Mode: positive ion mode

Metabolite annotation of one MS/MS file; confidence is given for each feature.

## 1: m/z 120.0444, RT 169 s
large [over 25%] at m/z 92.0495 [C6H6N+ loss of CO],120.0444 [precursor].
small [up to 25%] at m/z 65.0386 [C5H5+ loss of C2HNO].
Interpretation: Composition C7H6NO+; not identified further. Possibly formed in the source.

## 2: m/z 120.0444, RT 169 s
large [over 25%] at m/z 92.0495 [C6H6N+ loss of CO],120.0445 [precursor].
small [up to 25%] at m/z 65.0386 [C5H5+ loss of C2HNO].
Interpretation: Composition C7H6NO+; not identified further. Possibly formed in the source.

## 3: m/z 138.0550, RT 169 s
large [over 25%] at m/z 120.0444 [C7H6NO+ loss of H2O].
small [up to 25%] at m/z 92.0495 [C6H6N+ loss of CH2O2],138.0551 [precursor].
Interpretation: Composition C7H8NO2+; not identified further. Possibly formed in the source.

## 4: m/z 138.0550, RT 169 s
large [over 25%] at m/z 120.0444 [C7H6NO+ loss of H2O].
small [up to 25%] at m/z 92.0495 [C6H6N+ loss of CH2O2],138.0550 [precursor].
Interpretation: Composition C7H8NO2+; not identified further. Possibly formed in the source.

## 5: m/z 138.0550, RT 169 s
large [over 25%] at m/z 120.0444 [C7H6NO+ loss of H2O].
small [up to 25%] at m/z 92.0495 [C6H6N+ loss of CH2O2],138.0550 [precursor].
Interpretation: Composition C7H8NO2+; not identified further. Possibly formed in the source.

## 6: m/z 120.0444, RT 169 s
large [over 25%] at m/z 120.0444 [precursor].
small [up to 25%] at m/z 65.0386 [C5H5+ loss of C2HNO],92.0495 [C6H6N+ loss of CO].
Interpretation: Composition C7H6NO+; not identified further. Possibly formed in the source.

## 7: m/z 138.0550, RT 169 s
large [over 25%] at m/z 120.0444 [C7H6NO+ loss of H2O].
small [up to 25%] at m/z 138.0550 [precursor].
Interpretation: Composition C7H8NO2+; not identified further. Possibly formed in the source.

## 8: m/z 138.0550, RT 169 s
large [over 25%] at m/z 120.0445 [C7H6NO+ loss of H2O].
small [up to 25%] at m/z 92.0495 [C6H6N+ loss of CH2O2],121.0478,138.0552 [precursor].
Interpretation: Composition C7H8NO2+; not identified further. Possibly formed in the source.

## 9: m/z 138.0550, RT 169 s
large [over 25%] at m/z 120.0444 [C7H6NO+ loss of H2O].
small [up to 25%] at m/z 92.0494 [C6H6N+ loss of CH2O2],121.0478,138.0551 [precursor].
Interpretation: Composition C7H8NO2+; not identified further. Possibly formed in the source.

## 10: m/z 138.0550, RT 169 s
large [over 25%] at m/z 120.0444 [C7H6NO+ loss of H2O].
small [up to 25%] at m/z 92.0495 [C6H6N+ loss of CH2O2],121.0479,138.0550 [precursor].
Interpretation: Composition C7H8NO2+; not identified further. Possibly formed in the source.

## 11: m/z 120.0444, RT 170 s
large [over 25%] at m/z 120.0444 [precursor].
small [up to 25%] at m/z 65.0388 [C5H5+ loss of C2HNO],92.0495 [C6H6N+ loss of CO].
Interpretation: Composition C7H6NO+; not identified further. Possibly formed in the source.

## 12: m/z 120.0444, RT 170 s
large [over 25%] at m/z 120.0444 [precursor].
small [up to 25%] at m/z 65.0386 [C5H5+ loss of C2HNO],74.0601,92.0495 [C6H6N+ loss of CO].
Interpretation: Composition C7H6NO+; not identified further. Possibly formed in the source.

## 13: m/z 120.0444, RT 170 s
large [over 25%] at m/z 120.0445 [precursor].
small [up to 25%] at m/z 65.0386 [C5H5+ loss of C2HNO],74.0600,92.0495 [C6H6N+ loss of CO],102.0550.
Interpretation: Composition C7H6NO+; not identified further. Possibly formed in the source.

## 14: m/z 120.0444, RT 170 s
large [over 25%] at m/z 120.0444 [precursor].
small [up to 25%] at m/z 74.0601,92.0495 [C6H6N+ loss of CO],102.0550.
Interpretation: Composition C7H6NO+; not identified further. Possibly formed in the source.

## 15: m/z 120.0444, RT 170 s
large [over 25%] at m/z 120.0444 [precursor].
small [up to 25%] at m/z 74.0601,92.0495 [C6H6N+ loss of CO],102.0549.
Interpretation: Composition C7H6NO+; not identified further. Possibly formed in the source.

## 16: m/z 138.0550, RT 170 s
large [over 25%] at m/z 120.0445 [C7H6NO+ loss of H2O].
small [up to 25%] at m/z 138.0550 [precursor].
Interpretation: Composition C7H8NO2+; not identified further. Possibly formed in the source.

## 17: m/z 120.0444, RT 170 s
large [over 25%] at m/z 120.0444 [precursor].
small [up to 25%] at m/z 65.0386 [C5H5+ loss of C2HNO],92.0495 [C6H6N+ loss of CO].
Interpretation: Composition C7H6NO+; not identified further. Possibly formed in the source.

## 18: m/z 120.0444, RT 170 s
large [over 25%] at m/z 120.0444 [precursor].
small [up to 25%] at m/z 65.0386 [C5H5+ loss of C2HNO],92.0495 [C6H6N+ loss of CO].
Interpretation: Composition C7H6NO+; not identified further. Possibly formed in the source.

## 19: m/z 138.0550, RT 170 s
large [over 25%] at m/z 120.0444 [C7H6NO+ loss of H2O].
small [up to 25%] at m/z 138.0550 [precursor].
Interpretation: Composition C7H8NO2+; not identified further. Possibly formed in the source.

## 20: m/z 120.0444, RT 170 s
large [over 25%] at m/z 120.0445 [precursor].
small [up to 25%] at m/z 65.0386 [C5H5+ loss of C2HNO],92.0495 [C6H6N+ loss of CO].
Interpretation: Composition C7H6NO+; not identified further. Possibly formed in the source.

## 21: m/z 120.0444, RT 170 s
large [over 25%] at m/z 120.0445 [precursor].
small [up to 25%] at m/z 65.0387 [C5H5+ loss of C2HNO],92.0495 [C6H6N+ loss of CO].
Interpretation: Composition C7H6NO+; not identified further. Possibly formed in the source.

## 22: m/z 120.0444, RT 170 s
large [over 25%] at m/z 120.0444 [precursor].
small [up to 25%] at m/z 65.0386 [C5H5+ loss of C2HNO],92.0495 [C6H6N+ loss of CO].
Interpretation: Composition C7H6NO+; not identified further. Possibly formed in the source.

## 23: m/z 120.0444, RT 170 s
large [over 25%] at m/z 120.0445 [precursor].
small [up to 25%] at m/z 65.0386 [C5H5+ loss of C2HNO],92.0495 [C6H6N+ loss of CO].
Interpretation: Composition C7H6NO+; not identified further. Possibly formed in the source.

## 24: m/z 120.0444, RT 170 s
large [over 25%] at m/z 120.0444 [precursor].
small [up to 25%] at m/z 74.0601,92.0495 [C6H6N+ loss of CO].
Interpretation: Composition C7H6NO+; not identified further. Possibly formed in the source.

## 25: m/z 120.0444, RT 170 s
large [over 25%] at m/z 120.0444 [precursor].
small [up to 25%] at m/z 65.0385 [C5H5+ loss of C2HNO],92.0495 [C6H6N+ loss of CO].
Interpretation: Composition C7H6NO+; not identified further. Possibly formed in the source.

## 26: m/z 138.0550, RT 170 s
large [over 25%] at m/z 120.0444 [C7H6NO+ loss of H2O].
small [up to 25%] at m/z 138.0550 [precursor].
Interpretation: Composition C7H8NO2+; not identified further. Possibly formed in the source.

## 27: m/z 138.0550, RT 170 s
large [over 25%] at m/z 120.0444 [C7H6NO+ loss of H2O].
small [up to 25%] at m/z 138.0550 [precursor].
Interpretation: Composition C7H8NO2+; not identified further. Possibly formed in the source.

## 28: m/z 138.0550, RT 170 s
large [over 25%] at m/z 120.0444 [C7H6NO+ loss of H2O].
small [up to 25%] at m/z 138.0550 [precursor].
Interpretation: Composition C7H8NO2+; not identified further. Possibly formed in the source.

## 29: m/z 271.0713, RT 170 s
large [over 25%] at m/z 209.0711 [C13H9N2O+ loss of CH2O3],271.0715 [precursor].
small [up to 25%] at m/z 181.0761 [C12H9N2+ loss of C2H2O4],183.0919 [C12H11N2+ loss of C2O4],227.0816 [C13H11N2O2+ loss of CO2],253.0609 [C14H9N2O3+ loss of H2O],254.0684 [C14H10N2O3+•].
Interpretation: C14H11N2O4+; most likely C14H10N2O4 as [M+H]+. No structure assigned.
Chance of each structure for C14H10N2O4 [M+H]+: 5,10-dihydrophenazine-2,7-dicarboxylic acid, O=C(O)c1ccc2c(c1)Nc1ccc(C(=O)O)cc1N2, p=0.18 | 5,5a-dihydrophenazine-1,6-dicarboxylic acid, O=C(O)C1=CC=CC2=Nc3c(cccc3C(=O)O)NC12, p=0.12 | 10H-phenazine-1,5-dicarboxylic acid, O=C(O)c1cccc2c1Nc1ccccc1N2C(=O)O, p=0.06 | 1,10-phenanthroline-1,10-dicarboxylic acid, O=C(O)N1C=CC=c2ccc3c(c21)N(C(=O)O)C=CC=3, p=0.03 | something else, p=0.61
